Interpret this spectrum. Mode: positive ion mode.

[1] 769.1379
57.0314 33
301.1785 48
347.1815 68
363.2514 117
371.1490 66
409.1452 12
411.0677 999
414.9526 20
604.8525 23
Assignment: Not annotated. It comes off at 7.7 min.

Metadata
Source: Austrobuxus carunculatus
Preparation in this study: Fruit extracted with ethyl acetate; Agilent 6540 Q-TOF LC-MS/MS, DDA, positive ionisation.
Sample metadata: method: Agilent 6540 Q-TOF, DDA, positive mode; material: fruit; extract: ethyl acetate
Project: Austrobuxus carunculatus submission
Tags: Plant, Austrobuxus, Natural Product, Picrodendraceae
MassIVE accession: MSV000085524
